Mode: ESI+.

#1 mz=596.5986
{254.892, 5%} {283.262, 15%}(C18H35O2+) {311.294, 77%}(C20H39O2+) {312.325, 100%}(C20H42NO+) {340.357, 16%}(C22H46NO+) {529.889, 5%} {552.045, 4%} {596.598, 46%}(C38H78NO3+ precursor)
-> The ion is C38H78NO3+. Likely class: Fatty Acyls. Confidence 1.00. tR 80.5 min.

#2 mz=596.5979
{69.099, 5%} {79.890, 5%} {88.076, 9%} {283.263, 14%}(C18H35O2+) {294.032, 6%} {311.294, 72%}(C20H39O2+) {312.325, 100%}(C20H42NO+) {340.354, 14%}(C22H46NO+) {561.813, 6%} {596.597, 65%}(C38H78NO3+ precursor)
-> The ion is C38H78NO3+. Likely class: Fatty Acyls. Confidence 1.00. tR 80.6 min.

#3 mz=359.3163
{55.055, 7%}(C4H7+) {57.071, 100%}(C4H9+) {67.055, 15%}(C5H7+) {69.071, 14%}(C5H9+) {71.086, 83%}(C5H11+) {81.071, 35%}(C6H9+) {83.086, 21%}(C6H11+) {85.102, 64%}(C6H13+) {95.086, 56%}(C7H11+) {97.102, 24%}(C7H13+) {109.101, 31%}(C8H13+) {111.117, 8%}(C8H15+) {123.117, 11%}(C9H15+) {215.200, 6%} {260.966, 7%} {318.279, 10%} {341.304, 26%}(C21H41O3+ (H2O lost))
-> MG 18:0, C21H42O4, [M+H]+ (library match). tR 80.6 min.

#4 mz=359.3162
{55.055, 13%}(C4H7+) {57.034, 7%}(C3H5O+) {57.071, 100%}(C4H9+) {67.055, 16%}(C5H7+) {69.071, 16%}(C5H9+) {71.086, 98%}(C5H11+) {81.070, 35%}(C6H9+) {83.086, 23%}(C6H11+) {85.102, 59%}(C6H13+) {95.086, 67%}(C7H11+) {97.101, 27%}(C7H13+) {98.087, 4%} {109.101, 31%}(C8H13+) {111.117, 7%}(C8H15+) {123.117, 13%}(C9H15+) {137.132, 4%}(C10H17+) {285.277, 4%} {341.304, 18%}(C21H41O3+ (H2O lost))
-> Lipid MG 18:0 (C21H42O4, [M+H]+), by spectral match. The spectrum gives chain length, not branching or attachment site. Belongs to monoacylglycerol. tR 80.7 min.

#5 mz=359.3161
{55.055, 10%}(C4H7+) {57.035, 7%}(C3H5O+) {57.071, 100%}(C4H9+) {67.055, 18%}(C5H7+) {69.071, 17%}(C5H9+) {71.086, 74%}(C5H11+) {81.070, 30%}(C6H9+) {83.086, 19%}(C6H11+) {85.102, 50%}(C6H13+) {95.086, 68%}(C7H11+) {97.101, 24%}(C7H13+) {109.101, 38%}(C8H13+) {111.118, 12%}(C8H15+) {123.117, 13%}(C9H15+) {137.132, 5%}(C10H17+) {245.962, 4%} {318.279, 11%} {341.304, 30%}(C21H41O3+ (H2O lost))
-> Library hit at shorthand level: MG 18:0 | C21H42O4 | [M+H]+. Branching and the place of the chain on the backbone are not determined. tR 80.7 min.

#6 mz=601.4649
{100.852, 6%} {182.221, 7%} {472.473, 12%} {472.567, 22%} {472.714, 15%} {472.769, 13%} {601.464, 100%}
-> Not annotated. tR 82.4 min.

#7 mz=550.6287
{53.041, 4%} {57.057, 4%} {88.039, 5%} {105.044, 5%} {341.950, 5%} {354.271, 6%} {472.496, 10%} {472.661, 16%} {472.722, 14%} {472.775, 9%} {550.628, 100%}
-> Unknown. tR 83.3 min.

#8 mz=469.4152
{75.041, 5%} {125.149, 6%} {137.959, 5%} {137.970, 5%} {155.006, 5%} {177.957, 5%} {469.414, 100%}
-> Unknown. tR 85.5 min.

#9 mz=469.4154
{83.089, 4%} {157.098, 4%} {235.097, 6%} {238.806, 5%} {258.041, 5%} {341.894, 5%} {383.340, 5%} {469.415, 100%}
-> Not annotated. tR 85.6 min.

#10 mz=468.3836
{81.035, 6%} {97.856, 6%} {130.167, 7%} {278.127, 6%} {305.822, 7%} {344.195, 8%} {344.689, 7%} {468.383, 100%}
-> Unassigned. tR 86.1 min.

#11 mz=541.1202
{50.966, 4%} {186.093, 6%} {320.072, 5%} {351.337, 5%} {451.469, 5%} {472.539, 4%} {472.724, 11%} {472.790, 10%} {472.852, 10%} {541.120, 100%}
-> Unknown. tR 86.3 min.

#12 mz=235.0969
{115.890, 7%} {120.081, 11%} {169.925, 8%} {171.080, 8%}(C12H11O+ (CH2O2 + H2O lost)) {189.091, 57%}(C12H13O2+ (CH2O2 lost)) {217.085, 100%}(C13H13O3+ (H2O lost)) {235.096, 9%}(C13H15O4+ precursor)
-> Formula only (level 4): C13H14O4, [M+H]+. tR 88.3 min.

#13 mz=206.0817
{60.045, 19%}(C2H6NO+) {91.055, 6%}(C7H7+) {91.878, 8%} {117.955, 7%} {118.065, 7%}(C8H8N+ (C3H4O3 lost)) {119.049, 11%}(C8H7O+ (C3H5NO2 lost)) {130.065, 9%}(C9H8N+ (C2H4O3 lost)) {136.075, 75%}(C8H10NO+ (C3H2O2 lost)) {141.034, 7%} {146.060, 10%}(C9H8NO+ (C2H4O2 lost)) {160.075, 18%}(C10H10NO+ (CH2O2 lost)) {164.070, 100%}(C9H10NO2+ (C2H2O lost)) {188.070, 11%}(C11H10NO2+ (H2O lost)) {206.081, 9%}(C11H12NO3+ precursor)
-> The ion is C11H12NO3+. Confidence 1.00. tR 88.3 min.

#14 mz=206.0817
{60.045, 14%}(C2H6NO+) {94.125, 4%} {105.990, 5%} {118.065, 10%}(C8H8N+ (C3H4O3 lost)) {119.049, 9%}(C8H7O+ (C3H5NO2 lost)) {130.065, 7%}(C9H8N+ (C2H4O3 lost)) {136.075, 69%}(C8H10NO+ (C3H2O2 lost)) {146.060, 8%}(C9H8NO+ (C2H4O2 lost)) {147.044, 5%}(C9H7O2+ (C2H5NO lost)) {160.075, 8%}(C10H10NO+ (CH2O2 lost)) {164.070, 100%}(C9H10NO2+ (C2H2O lost)) {188.070, 11%}(C11H10NO2+ (H2O lost)) {206.081, 7%}(C11H12NO3+ precursor)
-> The ion is C11H12NO3+. Confidence 1.00. tR 88.3 min.

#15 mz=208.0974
{84.960, 15%} {102.970, 4%} {120.081, 100%}(C8H10N+ phenylalanine immonium) {120.981, 3%} {125.986, 2%} {126.861, 3%} {143.996, 4%} {149.060, 4%}(C9H9O2+ (C2H5NO lost)) {162.091, 13%}(C10H12NO+ (CH2O2 lost)) {166.086, 34%}(C9H12NO2+ (C2H2O lost)) {208.093, 2%}
-> C11H13NO3, seen as [M+H]+. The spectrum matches N-acetylphenylalanine, CC(=O)NC(Cc1ccccc1)C(=O)O (MSI level 2). Belongs to Carboxylic acids and derivatives. tR 88.3 min.

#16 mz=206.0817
{60.045, 23%}(C2H6NO+) {91.877, 6%} {117.156, 4%} {118.065, 5%}(C8H8N+ (C3H4O3 lost)) {119.049, 11%}(C8H7O+ (C3H5NO2 lost)) {130.065, 6%}(C9H8N+ (C2H4O3 lost)) {136.075, 83%}(C8H10NO+ (C3H2O2 lost)) {146.060, 9%}(C9H8NO+ (C2H4O2 lost)) {160.075, 5%}(C10H10NO+ (CH2O2 lost)) {164.070, 100%}(C9H10NO2+ (C2H2O lost)) {188.070, 11%}(C11H10NO2+ (H2O lost)) {206.081, 5%}(C11H12NO3+ precursor)
-> The ion is C11H12NO3+. Confidence 1.00. tR 88.3 min.

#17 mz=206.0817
{53.921, 4%} {60.045, 19%}(C2H6NO+) {118.065, 8%}(C8H8N+ (C3H4O3 lost)) {119.049, 8%}(C8H7O+ (C3H5NO2 lost)) {130.064, 4%} {136.075, 79%}(C8H10NO+ (C3H2O2 lost)) {146.060, 12%}(C9H8NO+ (C2H4O2 lost)) {147.044, 7%}(C9H7O2+ (C2H5NO lost)) {160.075, 10%}(C10H10NO+ (CH2O2 lost)) {164.070, 100%}(C9H10NO2+ (C2H2O lost)) {188.069, 10%}(C11H10NO2+ (H2O lost))
-> The ion is C11H12NO3+. Confidence 1.00. tR 88.3 min.

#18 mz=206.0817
{60.045, 18%}(C2H6NO+) {60.048, 4%} {87.120, 6%} {113.109, 5%} {115.069, 5%} {118.065, 6%}(C8H8N+ (C3H4O3 lost)) {119.049, 11%}(C8H7O+ (C3H5NO2 lost)) {130.065, 6%}(C9H8N+ (C2H4O3 lost)) {136.076, 81%}(C8H10NO+ (C3H2O2 lost)) {146.060, 10%}(C9H8NO+ (C2H4O2 lost)) {147.044, 5%}(C9H7O2+ (C2H5NO lost)) {155.805, 5%} {160.075, 10%}(C10H10NO+ (CH2O2 lost)) {164.070, 100%}(C9H10NO2+ (C2H2O lost)) {188.071, 10%}(C11H10NO2+ (H2O lost)) {206.080, 12%}(C11H12NO3+ precursor)
-> The ion is C11H12NO3+. Confidence 1.00. tR 88.4 min.

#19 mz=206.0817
{50.047, 4%} {60.045, 21%}(C2H6NO+) {104.946, 3%} {118.065, 7%}(C8H8N+ (C3H4O3 lost)) {119.049, 12%}(C8H7O+ (C3H5NO2 lost)) {123.013, 4%} {136.075, 73%}(C8H10NO+ (C3H2O2 lost)) {146.060, 5%}(C9H8NO+ (C2H4O2 lost)) {160.075, 10%}(C10H10NO+ (CH2O2 lost)) {164.070, 100%}(C9H10NO2+ (C2H2O lost)) {188.071, 6%}(C11H10NO2+ (H2O lost)) {206.081, 6%}(C11H12NO3+ precursor)
-> The ion is C11H12NO3+. Confidence 1.00. tR 88.4 min.

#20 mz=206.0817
{60.045, 13%}(C2H6NO+) {91.884, 4%} {118.066, 4%} {119.049, 8%}(C8H7O+ (C3H5NO2 lost)) {130.065, 7%}(C9H8N+ (C2H4O3 lost)) {136.075, 67%}(C8H10NO+ (C3H2O2 lost)) {146.060, 8%}(C9H8NO+ (C2H4O2 lost)) {147.043, 5%}(C9H7O2+ (C2H5NO lost)) {160.075, 7%}(C10H10NO+ (CH2O2 lost)) {164.070, 100%}(C9H10NO2+ (C2H2O lost)) {188.070, 6%}(C11H10NO2+ (H2O lost)) {206.080, 5%}(C11H12NO3+ precursor)
-> The ion is C11H12NO3+. Confidence 1.00. tR 88.4 min.

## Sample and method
Organism or sample type: Streptomyces coelicolor
MS platform: Diones UltiMate 3000
Preparation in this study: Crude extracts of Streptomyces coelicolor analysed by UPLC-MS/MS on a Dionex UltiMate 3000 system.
Project: Streptomyces data August 2019
